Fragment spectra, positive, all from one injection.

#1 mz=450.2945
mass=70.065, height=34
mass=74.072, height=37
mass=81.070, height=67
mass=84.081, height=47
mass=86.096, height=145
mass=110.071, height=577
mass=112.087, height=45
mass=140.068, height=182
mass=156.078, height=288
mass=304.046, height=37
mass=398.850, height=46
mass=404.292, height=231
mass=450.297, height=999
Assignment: Likely formula C24H39N3O5 ([M+H]+, ion C24H40N3O5+). RT = 3.9 min.
Fragment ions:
450.297 = C24H40N3O5+ precursor
404.292 = C23H38N3O3+ loss of CH2O2
156.078 = C6H10N3O2+
112.087 = C5H10N3+
110.071 = C5H8N3+
86.096 = C5H12N+
84.081 = C5H10N+
81.070 = C6H9+
70.065 = C4H8N+

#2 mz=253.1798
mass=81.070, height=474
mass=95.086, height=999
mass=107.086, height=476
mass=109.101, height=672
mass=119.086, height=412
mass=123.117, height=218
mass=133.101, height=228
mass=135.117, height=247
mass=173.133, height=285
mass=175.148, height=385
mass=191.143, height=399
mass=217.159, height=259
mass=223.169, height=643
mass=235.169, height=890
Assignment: Likely formula C15H24O3 ([M+H]+, ion C15H25O3+). RT = 2.6 min.
Fragment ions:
235.169 = C15H23O2+ loss of H2O
223.169 = C14H23O2+ loss of CH2O
217.159 = C15H21O+ loss of 2 H2O
191.143 = C13H19O+ loss of C2H6O2
175.148 = C13H19+ loss of C2H6O3
173.133 = C13H17+ loss of C2H8O3
135.117 = C10H15+
133.101 = C10H13+
123.117 = C9H15+
119.086 = C9H11+
109.101 = C8H13+
107.086 = C8H11+
95.086 = C7H11+
81.070 = C6H9+

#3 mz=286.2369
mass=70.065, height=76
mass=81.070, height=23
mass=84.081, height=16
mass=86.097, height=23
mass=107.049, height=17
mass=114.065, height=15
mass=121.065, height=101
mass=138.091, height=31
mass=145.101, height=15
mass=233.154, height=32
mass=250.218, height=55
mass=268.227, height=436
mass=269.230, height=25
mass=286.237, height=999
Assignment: Likely formula C16H31NO3 ([M+H]+, ion C16H32NO3+). RT = 3.4 min.
Fragment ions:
286.237 = C16H32NO3+ precursor
268.227 = C16H30NO2+ loss of H2O
250.218 = C16H28NO+ loss of 2 H2O
138.091 = C8H12NO+
121.065 = C8H9O+
86.097 = C5H12N+
81.070 = C6H9+
70.065 = C4H8N+
Chance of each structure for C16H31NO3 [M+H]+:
CC1NC(CCCCCCCCCC(=O)O)CCC1O (in silico), p=0.14
something else, p=0.86

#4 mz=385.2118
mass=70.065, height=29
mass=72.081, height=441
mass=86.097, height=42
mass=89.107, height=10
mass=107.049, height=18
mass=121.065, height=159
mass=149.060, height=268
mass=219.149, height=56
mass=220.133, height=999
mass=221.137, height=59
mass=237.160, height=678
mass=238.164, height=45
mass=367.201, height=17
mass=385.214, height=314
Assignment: The ion is C22H29N2O4+. RT = 3.5 min.
Fragment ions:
385.214 = C22H29N2O4+ precursor
237.160 = C13H21N2O2+
220.133 = C13H18NO2+
219.149 = C13H19N2O+
149.060 = C9H9O2+
121.065 = C8H9O+
86.097 = C5H12N+
72.081 = C4H10N+

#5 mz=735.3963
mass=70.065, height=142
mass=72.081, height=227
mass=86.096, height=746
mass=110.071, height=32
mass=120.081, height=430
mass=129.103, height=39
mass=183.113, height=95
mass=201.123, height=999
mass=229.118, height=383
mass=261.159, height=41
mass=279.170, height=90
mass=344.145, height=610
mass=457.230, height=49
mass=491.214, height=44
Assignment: Likely formula C35H54N6O11 ([M+H]+, ion C35H55N6O11+). RT = 4.0 min.
Fragment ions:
491.214 = C23H31N4O8+
457.230 = C20H33N4O8+
279.170 = C15H23N2O3+
261.159 = C15H21N2O2+
229.118 = C10H17N2O4+
201.123 = C9H17N2O3+
183.113 = C9H15N2O2+
120.081 = C8H10N+
86.096 = C5H12N+
72.081 = C4H10N+
70.065 = C4H8N+

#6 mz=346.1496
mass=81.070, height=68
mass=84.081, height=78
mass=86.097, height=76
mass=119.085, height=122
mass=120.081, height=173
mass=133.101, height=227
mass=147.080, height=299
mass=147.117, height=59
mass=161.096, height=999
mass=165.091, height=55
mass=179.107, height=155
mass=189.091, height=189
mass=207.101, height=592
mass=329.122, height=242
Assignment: The ion is C15H24NO8+. RT = 3.5 min.
Fragment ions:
329.122 = C15H21O8+ loss of NH3
207.101 = C12H15O3+
189.091 = C12H13O2+
179.107 = C11H15O2+
165.091 = C10H13O2+
161.096 = C11H13O+
147.117 = C11H15+
147.080 = C10H11O+
133.101 = C10H13+
119.085 = C9H11+
81.070 = C6H9+

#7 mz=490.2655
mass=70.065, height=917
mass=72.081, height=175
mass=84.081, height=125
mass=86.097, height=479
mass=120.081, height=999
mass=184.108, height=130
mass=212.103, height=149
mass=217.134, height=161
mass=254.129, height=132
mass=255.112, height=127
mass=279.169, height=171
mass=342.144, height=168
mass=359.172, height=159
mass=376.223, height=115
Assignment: Likely formula C24H35N5O6 ([M+H]+, ion C24H36N5O6+). RT = 3.1 min.
Fragment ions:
376.223 = C20H30N3O4+
359.172 = C18H23N4O4+
342.144 = C18H20N3O4+
279.169 = C15H23N2O3+
255.112 = C15H15N2O2+
254.129 = C15H16N3O+
217.134 = C13H17N2O+
212.103 = C9H14N3O3+
184.108 = C8H14N3O2+
120.081 = C8H10N+
86.097 = C5H12N+
84.081 = C5H10N+
72.081 = C4H10N+
70.065 = C4H8N+
Chance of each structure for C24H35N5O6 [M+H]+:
CC(C)CC(NC(=O)C(Cc1ccccc1)NC(=O)C1CCCN1C(=O)C(N)CC(N)=O)C(=O)O (in silico), p=0.08
CCC(C)C(NC(=O)C(Cc1ccccc1)NC(=O)C1CCCN1C(=O)C(N)CC(N)=O)C(=O)O (in silico), p=0.06
something else, p=0.86

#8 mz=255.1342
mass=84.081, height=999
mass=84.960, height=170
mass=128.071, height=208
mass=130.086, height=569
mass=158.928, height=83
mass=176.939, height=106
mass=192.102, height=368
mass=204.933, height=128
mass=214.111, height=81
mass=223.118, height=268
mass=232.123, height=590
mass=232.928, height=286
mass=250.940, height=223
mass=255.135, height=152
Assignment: The ion is C12H19N2O4+. Likely class: Carboxylic acids and derivatives. RT = 5.5 min.
Fragment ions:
255.135 = C12H19N2O4+ precursor
192.102 = C11H14NO2+ loss of CH5NO2
130.086 = C6H12NO2+
128.071 = C6H10NO2+
84.081 = C5H10N+
Chance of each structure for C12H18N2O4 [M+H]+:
Furosine, NC(CCCCNCC(=O)c1ccco1)C(=O)O, p=0.33
Pyridosine, Cc1cc(=O)c(O)cn1CCCCC(N)C(=O)O, p=0.15
2-amino-6-[[2-(furan-2-yl)acetyl]amino]hexanoic acid, NC(CCCCNC(=O)Cc1ccco1)C(=O)O, p=0.03
something else, p=0.49

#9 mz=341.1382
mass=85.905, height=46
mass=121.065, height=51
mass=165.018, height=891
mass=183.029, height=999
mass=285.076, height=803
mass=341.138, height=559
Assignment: The ion is C20H21O5+. RT = 5.3 min.
Fragment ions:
341.138 = C20H21O5+ precursor
285.076 = C16H13O5+ loss of C4H8
183.029 = C8H7O5+
165.018 = C8H5O4+
121.065 = C8H9O+

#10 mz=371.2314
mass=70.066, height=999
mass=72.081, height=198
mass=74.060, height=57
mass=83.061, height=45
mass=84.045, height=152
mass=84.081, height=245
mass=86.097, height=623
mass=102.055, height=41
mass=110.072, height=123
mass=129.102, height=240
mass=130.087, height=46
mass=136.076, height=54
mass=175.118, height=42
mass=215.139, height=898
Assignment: Likely formula C17H30N4O5 ([M+H]+, ion C17H31N4O5+). RT = 2.1 min.
Fragment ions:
215.139 = C10H19N2O3+
175.118 = C6H15N4O2+
136.076 = C8H10NO+
130.087 = C6H12NO2+
129.102 = C6H13N2O+
110.072 = C5H8N3+
102.055 = C4H8NO2+
86.097 = C5H12N+
84.081 = C5H10N+
84.045 = C4H6NO+
83.061 = C4H7N2+
74.060 = C3H8NO+
72.081 = C4H10N+
70.066 = C4H8N+
Chance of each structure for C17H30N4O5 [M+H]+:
CC(C)C(NC(=O)C1CCCN1C(=O)C(NC(=O)CN)C(C)C)C(=O)O (in silico), p=0.13
CCC(C)C(NC(N)=O)C(=O)N1CCCC1C(=O)NC(C(=O)O)C(C)C (in silico), p=0.03
something else, p=0.84

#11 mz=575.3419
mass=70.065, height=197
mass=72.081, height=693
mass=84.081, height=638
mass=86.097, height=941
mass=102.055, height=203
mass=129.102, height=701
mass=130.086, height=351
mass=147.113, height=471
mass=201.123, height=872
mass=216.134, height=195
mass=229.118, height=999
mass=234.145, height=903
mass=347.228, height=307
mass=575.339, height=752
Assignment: Likely formula C25H46N6O9 ([M+H]+, ion C25H47N6O9+). Likely class: Carboxylic acids and derivatives. RT = 0.5 min.
Fragment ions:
575.339 = C25H47N6O9+ precursor
347.228 = C15H31N4O5+
234.145 = C9H20N3O4+
229.118 = C10H17N2O4+
216.134 = C9H18N3O3+
201.123 = C9H17N2O3+
147.113 = C6H15N2O2+
130.086 = C6H12NO2+
129.102 = C6H13N2O+
102.055 = C4H8NO2+
86.097 = C5H12N+
84.081 = C5H10N+
72.081 = C4H10N+
70.065 = C4H8N+
Chance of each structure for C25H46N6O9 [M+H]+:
CCC(C)C(NC(=O)C(CCC(=O)O)NC(=O)C(N)C(C)C)C(=O)NC(CO)C(=O)NC(CCCCN)C(=O)O (in silico), p=0.13
something else, p=0.87

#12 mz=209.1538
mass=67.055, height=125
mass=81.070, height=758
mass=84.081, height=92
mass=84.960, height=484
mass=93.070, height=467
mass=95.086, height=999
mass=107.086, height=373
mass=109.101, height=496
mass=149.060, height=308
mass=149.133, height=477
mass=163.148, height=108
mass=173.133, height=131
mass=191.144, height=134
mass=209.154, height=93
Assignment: The ion is C13H21O2+. RT = 2.3 min.
Fragment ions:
209.154 = C13H21O2+ precursor
191.144 = C13H19O+ loss of H2O
173.133 = C13H17+ loss of 2 H2O
163.148 = C12H19+ loss of CH2O2
149.133 = C11H17+ loss of C2H4O2
109.101 = C8H13+
107.086 = C8H11+
95.086 = C7H11+
93.070 = C7H9+
81.070 = C6H9+
67.055 = C5H7+

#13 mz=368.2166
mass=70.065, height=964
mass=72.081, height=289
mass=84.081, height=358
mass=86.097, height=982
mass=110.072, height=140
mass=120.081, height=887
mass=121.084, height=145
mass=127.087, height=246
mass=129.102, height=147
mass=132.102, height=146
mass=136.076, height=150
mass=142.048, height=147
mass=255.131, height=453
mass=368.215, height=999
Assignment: Likely formula C16H31N3O5 ([M+Na]+, ion C16H31N3NaO5+). RT = 2.8 min.
Fragment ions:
368.215 = C16H31N3NaO5+ precursor
255.131 = C10H20N2NaO4+
142.048 = C4H9NNaO3+
136.076 = C8H10NO+
132.102 = C6H14NO2+
129.102 = C6H13N2O+
127.087 = C6H11N2O+
120.081 = C8H10N+
110.072 = C5H8N3+
86.097 = C5H12N+
84.081 = C5H10N+
72.081 = C4H10N+
70.065 = C4H8N+

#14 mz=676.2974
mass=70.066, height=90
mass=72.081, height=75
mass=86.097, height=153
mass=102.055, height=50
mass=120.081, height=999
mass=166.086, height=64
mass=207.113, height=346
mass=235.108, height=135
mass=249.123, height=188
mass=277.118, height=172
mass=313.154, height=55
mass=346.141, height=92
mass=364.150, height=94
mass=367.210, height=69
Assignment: Likely formula C35H41N5O9 ([M+H]+, ion C35H42N5O9+). RT = 3.7 min.
Fragment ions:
364.150 = C17H22N3O6+
346.141 = C17H20N3O5+
313.154 = C18H21N2O3+
277.118 = C14H17N2O4+
249.123 = C13H17N2O3+
235.108 = C12H15N2O3+
207.113 = C11H15N2O2+
166.086 = C9H12NO2+
120.081 = C8H10N+
102.055 = C4H8NO2+
86.097 = C5H12N+
72.081 = C4H10N+
70.066 = C4H8N+
Chance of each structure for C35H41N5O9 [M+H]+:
NC(Cc1ccccc1)C(=O)NC(CCC(=O)O)C(=O)NC(CO)C(=O)NC(Cc1ccccc1)C(=O)NC(Cc1ccccc1)C(=O)O (in silico), p=0.19
NC(CO)C(=O)NC(Cc1ccccc1)C(=O)NC(CCC(=O)O)C(=O)NC(Cc1ccccc1)C(=O)NC(Cc1ccccc1)C(=O)O (in silico), p=0.03
something else, p=0.78

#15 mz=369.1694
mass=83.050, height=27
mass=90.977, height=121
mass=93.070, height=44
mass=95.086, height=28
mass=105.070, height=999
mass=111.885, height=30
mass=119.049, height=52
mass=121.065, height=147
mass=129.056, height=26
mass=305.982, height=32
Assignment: Tentative composition C22H25O5+. This ion alone may not settle the call. RT = 6.1 min.
Fragment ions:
121.065 = C8H9O+
119.049 = C8H7O+
105.070 = C8H9+
93.070 = C7H9+

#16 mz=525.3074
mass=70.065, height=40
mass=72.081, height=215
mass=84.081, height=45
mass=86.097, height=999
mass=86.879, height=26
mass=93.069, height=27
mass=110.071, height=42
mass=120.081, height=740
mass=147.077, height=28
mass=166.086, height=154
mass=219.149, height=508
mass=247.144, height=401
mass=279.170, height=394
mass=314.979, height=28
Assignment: The ion is C29H41N4O5+. RT = 3.9 min.
Fragment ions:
279.170 = C15H23N2O3+
247.144 = C14H19N2O2+
219.149 = C13H19N2O+
166.086 = C9H12NO2+
120.081 = C8H10N+
110.071 = C5H8N3+
86.097 = C5H12N+
84.081 = C5H10N+
72.081 = C4H10N+
70.065 = C4H8N+

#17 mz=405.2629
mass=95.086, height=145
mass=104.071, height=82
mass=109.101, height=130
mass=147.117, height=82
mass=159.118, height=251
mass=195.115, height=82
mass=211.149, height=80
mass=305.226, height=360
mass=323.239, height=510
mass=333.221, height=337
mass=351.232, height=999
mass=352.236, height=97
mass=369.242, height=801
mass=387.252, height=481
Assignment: Tentative: 3a-7,12-diketo-cholanic-acid (C24H36O5, [M+H]+), CC(CCC(=O)O)C1CCC2C3C(=O)CC4CC(O)CCC4(C)C3CC(=O)C12C, or a close isomer. RT = 4.4 min.
Fragment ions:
387.252 = C24H35O4+ loss of H2O
369.242 = C24H33O3+ loss of 2 H2O
351.232 = C24H31O2+ loss of 3 H2O
333.221 = C24H29O+ loss of H8O4
323.239 = C23H31O+ loss of CH6O4
305.226 = C23H29+
211.149 = C16H19+
95.086 = C7H11+

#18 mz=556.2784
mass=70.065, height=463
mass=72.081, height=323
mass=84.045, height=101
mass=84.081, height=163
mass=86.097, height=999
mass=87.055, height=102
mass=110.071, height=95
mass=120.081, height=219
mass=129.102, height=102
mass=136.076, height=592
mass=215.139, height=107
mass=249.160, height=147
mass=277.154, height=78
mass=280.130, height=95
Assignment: The ion is C28H38N5O7+. RT = 3.0 min.
Fragment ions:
280.130 = C13H18N3O4+
277.154 = C15H21N2O3+
249.160 = C14H21N2O2+
215.139 = C10H19N2O3+
136.076 = C8H10NO+
129.102 = C6H13N2O+
120.081 = C8H10N+
110.071 = C5H8N3+
87.055 = C3H7N2O+
86.097 = C5H12N+
84.081 = C5H10N+
84.045 = C4H6NO+
72.081 = C4H10N+
70.065 = C4H8N+

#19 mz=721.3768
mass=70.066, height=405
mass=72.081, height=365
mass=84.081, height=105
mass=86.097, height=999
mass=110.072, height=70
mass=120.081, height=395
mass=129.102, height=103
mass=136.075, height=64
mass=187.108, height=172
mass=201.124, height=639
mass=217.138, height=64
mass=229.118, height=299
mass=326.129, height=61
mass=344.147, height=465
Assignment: Likely formula C34H52N6O11 ([M+H]+, ion C34H53N6O11+). Likely class: Polypeptides. RT = 3.9 min.
Fragment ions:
326.129 = C21H16N3O+
229.118 = C10H17N2O4+
201.124 = C9H17N2O3+
187.108 = C8H15N2O3+
136.075 = C8H10NO+
129.102 = C6H13N2O+
120.081 = C8H10N+
110.072 = C5H8N3+
86.097 = C5H12N+
84.081 = C5H10N+
72.081 = C4H10N+
70.066 = C4H8N+

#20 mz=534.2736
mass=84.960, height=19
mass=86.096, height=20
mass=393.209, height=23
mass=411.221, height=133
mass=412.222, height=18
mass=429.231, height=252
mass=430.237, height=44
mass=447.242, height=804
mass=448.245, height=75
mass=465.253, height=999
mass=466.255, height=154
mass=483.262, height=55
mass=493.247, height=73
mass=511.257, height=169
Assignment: No annotation. RT = 4.5 min

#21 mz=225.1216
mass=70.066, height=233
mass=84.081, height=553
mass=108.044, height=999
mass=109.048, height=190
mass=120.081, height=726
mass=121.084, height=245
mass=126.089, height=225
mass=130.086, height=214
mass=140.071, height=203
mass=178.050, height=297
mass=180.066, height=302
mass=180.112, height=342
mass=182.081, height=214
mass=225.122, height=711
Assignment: The ion is C9H18N2NaO3+. This ion alone may not settle the call. RT = 0.6 min.
Fragment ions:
225.122 = C9H18N2NaO3+ precursor
140.071 = C7H10NO2+ loss of C2H8NNaO
130.086 = C6H12NO2+ loss of C3H6NNaO
126.089 = C5H13NNaO+ loss of C4H5NO2
120.081 = C8H10N+
108.044 = C6H6NO+
84.081 = C5H10N+
70.066 = C4H8N+

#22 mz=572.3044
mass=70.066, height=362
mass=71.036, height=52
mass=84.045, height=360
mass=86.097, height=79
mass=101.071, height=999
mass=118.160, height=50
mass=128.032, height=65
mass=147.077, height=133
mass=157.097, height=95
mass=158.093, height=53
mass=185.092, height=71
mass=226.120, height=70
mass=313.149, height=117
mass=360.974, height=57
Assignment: Likely formula C24H41N7O9 ([M+H]+, ion C24H42N7O9+). RT = 0.8 min.
Fragment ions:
185.092 = C8H13N2O3+
158.093 = C6H12N3O2+
157.097 = C7H13N2O2+
147.077 = C5H11N2O3+
101.071 = C4H9N2O+
86.097 = C5H12N+
84.045 = C4H6NO+
70.066 = C4H8N+

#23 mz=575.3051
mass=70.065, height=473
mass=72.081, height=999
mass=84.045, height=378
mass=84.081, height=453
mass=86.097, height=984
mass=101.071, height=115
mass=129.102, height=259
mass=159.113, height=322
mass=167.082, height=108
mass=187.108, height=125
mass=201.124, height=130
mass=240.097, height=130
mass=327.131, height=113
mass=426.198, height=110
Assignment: Likely formula C24H42N6O10 ([M+H]+, ion C24H43N6O10+). RT = 2.4 min.
Fragment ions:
426.198 = C18H28N5O7+
327.131 = C13H19N4O6+
201.124 = C9H17N2O3+
187.108 = C8H15N2O3+
167.082 = C8H11N2O2+
159.113 = C7H15N2O2+
129.102 = C6H13N2O+
101.071 = C4H9N2O+
86.097 = C5H12N+
84.081 = C5H10N+
84.045 = C4H6NO+
72.081 = C4H10N+
70.065 = C4H8N+

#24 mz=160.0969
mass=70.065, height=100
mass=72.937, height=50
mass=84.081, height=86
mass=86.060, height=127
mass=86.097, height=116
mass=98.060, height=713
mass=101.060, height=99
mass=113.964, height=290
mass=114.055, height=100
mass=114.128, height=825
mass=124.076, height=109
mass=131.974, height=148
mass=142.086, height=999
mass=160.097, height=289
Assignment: Likely formula C7H13NO3 ([M+H]+, ion C7H14NO3+). RT = 0.4 min.
Fragment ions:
160.097 = C7H14NO3+ precursor
142.086 = C7H12NO2+ loss of H2O
124.076 = C7H10NO+ loss of 2 H2O
114.055 = C5H8NO2+ loss of C2H6O
101.060 = C5H9O2+ loss of C2H5NO
98.060 = C5H8NO+ loss of C2H6O2
86.097 = C5H12N+ loss of C2H2O3
86.060 = C4H8NO+ loss of C3H6O2
84.081 = C5H10N+ loss of C2H4O3
70.065 = C4H8N+ loss of C3H6O3
Chance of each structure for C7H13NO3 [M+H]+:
1-(2,3-dihydroxypropyl)pyrrolidin-2-one, O=C1CCCN1CC(O)CO (in silico), p=0.12
something else, p=0.88

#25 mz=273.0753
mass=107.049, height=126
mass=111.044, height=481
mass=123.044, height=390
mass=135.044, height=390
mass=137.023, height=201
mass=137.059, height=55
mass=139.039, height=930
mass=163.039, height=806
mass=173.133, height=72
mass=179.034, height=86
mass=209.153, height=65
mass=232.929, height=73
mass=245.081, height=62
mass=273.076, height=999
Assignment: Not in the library, but it fragments like Dihydrodaidzein (O=C1c2ccc(O)cc2OCC1c1ccc(O)cc1) offset by +15.9949 = +O. Formula C15H12O5, [M+H]+. Suggests an extra oxygen (hydroxylated or oxidized form). Treat the relationship as a lead only. RT = 3.2 min.
Fragment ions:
273.076 = C15H13O5+ precursor
245.081 = C14H13O4+ loss of CO
179.034 = C9H7O4+ loss of C6H6O
163.039 = C9H7O3+
139.039 = C7H7O3+
137.059 = C8H9O2+
137.023 = C7H5O3+
135.044 = C8H7O2+
123.044 = C7H7O2+
111.044 = C6H7O2+
107.049 = C7H7O+

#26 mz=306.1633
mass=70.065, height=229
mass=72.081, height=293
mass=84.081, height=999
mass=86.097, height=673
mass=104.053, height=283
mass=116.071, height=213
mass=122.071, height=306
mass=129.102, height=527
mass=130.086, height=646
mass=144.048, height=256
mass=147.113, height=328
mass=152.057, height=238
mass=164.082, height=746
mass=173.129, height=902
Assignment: Likely formula C12H23N3O6 ([M+H]+, ion C12H24N3O6+). RT = 0.4 min.
Fragment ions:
173.129 = C8H17N2O2+
164.082 = C8H10N3O+
147.113 = C6H15N2O2+
130.086 = C6H12NO2+
129.102 = C6H13N2O+
122.071 = C6H8N3+
116.071 = C5H10NO2+
86.097 = C5H12N+
84.081 = C5H10N+
72.081 = C4H10N+
70.065 = C4H8N+

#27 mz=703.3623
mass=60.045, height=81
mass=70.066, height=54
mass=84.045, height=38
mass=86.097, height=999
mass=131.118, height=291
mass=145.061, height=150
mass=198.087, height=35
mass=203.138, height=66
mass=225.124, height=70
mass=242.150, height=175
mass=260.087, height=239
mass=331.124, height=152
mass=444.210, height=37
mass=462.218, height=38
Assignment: Likely formula C29H50N8O12 ([M+H]+, ion C29H51N8O12+). RT = 2.4 min.
Fragment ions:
260.087 = C9H14N3O6+
242.150 = C11H20N3O3+
225.124 = C11H17N2O3+
203.138 = C9H19N2O3+
145.061 = C5H9N2O3+
131.118 = C6H15N2O+
86.097 = C5H12N+
70.066 = C4H8N+
60.045 = C2H6NO+

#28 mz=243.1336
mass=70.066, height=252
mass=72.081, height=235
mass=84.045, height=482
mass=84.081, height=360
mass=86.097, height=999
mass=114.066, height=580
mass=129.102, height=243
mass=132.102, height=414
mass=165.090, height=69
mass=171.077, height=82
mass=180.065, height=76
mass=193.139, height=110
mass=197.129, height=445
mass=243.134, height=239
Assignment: The ion is C11H19N2O4+. RT = 0.7 min.
Fragment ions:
243.134 = C11H19N2O4+ precursor
197.129 = C10H17N2O2+ loss of CH2O2
180.065 = C9H10NO3+ loss of C2H9NO
171.077 = C7H11N2O3+ loss of C4H8O
165.090 = C10H13O2+ loss of CH6N2O2
132.102 = C6H14NO2+
129.102 = C6H13N2O+
86.097 = C5H12N+
84.081 = C5H10N+
84.045 = C4H6NO+
72.081 = C4H10N+
70.066 = C4H8N+

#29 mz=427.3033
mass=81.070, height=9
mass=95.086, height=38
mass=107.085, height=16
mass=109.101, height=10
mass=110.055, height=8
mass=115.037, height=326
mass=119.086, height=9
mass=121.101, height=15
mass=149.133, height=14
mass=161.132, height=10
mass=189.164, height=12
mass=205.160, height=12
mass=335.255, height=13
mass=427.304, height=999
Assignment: Likely formula C22H44O6 ([M+Na]+, ion C22H44NaO6+). RT = 6.3 min.
Fragment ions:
427.304 = C22H44NaO6+ precursor
335.255 = C19H36NaO3+ loss of C3H8O3
149.133 = C11H17+
121.101 = C9H13+
115.037 = C3H8NaO3+
107.085 = C8H11+
95.086 = C7H11+

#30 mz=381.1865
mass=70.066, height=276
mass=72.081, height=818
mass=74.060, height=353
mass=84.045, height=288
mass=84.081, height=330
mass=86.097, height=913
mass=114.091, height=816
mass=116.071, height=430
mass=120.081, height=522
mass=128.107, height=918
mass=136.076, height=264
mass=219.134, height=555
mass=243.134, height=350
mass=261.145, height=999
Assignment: Likely formula C15H28N2O9 ([M+H]+, ion C15H29N2O9+). RT = 0.5 min.
Fragment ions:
261.145 = C11H21N2O5+
243.134 = C11H19N2O4+
219.134 = C9H19N2O4+
136.076 = C8H10NO+
128.107 = C7H14NO+
120.081 = C8H10N+
116.071 = C5H10NO2+
114.091 = C6H12NO+
86.097 = C5H12N+
84.081 = C5H10N+
84.045 = C4H6NO+
74.060 = C3H8NO+
72.081 = C4H10N+
70.066 = C4H8N+

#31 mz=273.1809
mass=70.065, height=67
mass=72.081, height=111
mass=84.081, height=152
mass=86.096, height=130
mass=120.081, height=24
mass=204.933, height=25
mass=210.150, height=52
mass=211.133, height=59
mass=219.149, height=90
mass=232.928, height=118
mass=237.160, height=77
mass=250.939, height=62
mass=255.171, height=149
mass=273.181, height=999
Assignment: Tentative composition C13H25N2O4+. RT = 2.4 min.
Fragment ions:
273.181 = C13H25N2O4+ precursor
255.171 = C13H23N2O3+ loss of H2O
237.160 = C13H21N2O2+ loss of 2 H2O
219.149 = C13H19N2O+ loss of 3 H2O
211.133 = C12H19O3+ loss of CH6N2O
210.150 = C12H20NO2+ loss of CH5NO2
120.081 = C8H10N+
86.096 = C5H12N+
84.081 = C5H10N+
72.081 = C4H10N+
70.065 = C4H8N+

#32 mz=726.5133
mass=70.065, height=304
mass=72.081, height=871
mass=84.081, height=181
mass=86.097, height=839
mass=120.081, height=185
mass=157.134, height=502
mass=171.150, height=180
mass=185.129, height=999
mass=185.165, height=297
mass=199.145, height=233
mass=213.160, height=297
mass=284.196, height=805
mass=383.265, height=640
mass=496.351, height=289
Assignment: Likely formula C36H67N7O8 ([M+H]+, ion C36H68N7O8+). Likely class: Carboxylic acids and derivatives. RT = 4.0 min.
Fragment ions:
496.351 = C25H46N5O5+
284.196 = C14H26N3O3+
213.160 = C11H21N2O2+
199.145 = C10H19N2O2+
185.165 = C10H21N2O+
185.129 = C9H17N2O2+
171.150 = C9H19N2O+
157.134 = C8H17N2O+
120.081 = C8H10N+
86.097 = C5H12N+
84.081 = C5H10N+
72.081 = C4H10N+
70.065 = C4H8N+

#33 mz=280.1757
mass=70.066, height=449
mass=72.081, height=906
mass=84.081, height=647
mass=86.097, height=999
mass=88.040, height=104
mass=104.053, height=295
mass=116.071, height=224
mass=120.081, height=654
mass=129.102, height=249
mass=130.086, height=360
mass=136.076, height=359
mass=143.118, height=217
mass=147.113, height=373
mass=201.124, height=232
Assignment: The ion is C12H26NO6+. This ion alone may not settle the call. RT = 0.7 min.
Fragment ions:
136.076 = C8H10NO+
130.086 = C6H12NO2+
120.081 = C8H10N+
116.071 = C5H10NO2+
88.040 = C3H6NO2+
86.097 = C5H12N+
84.081 = C5H10N+
72.081 = C4H10N+
70.066 = C4H8N+
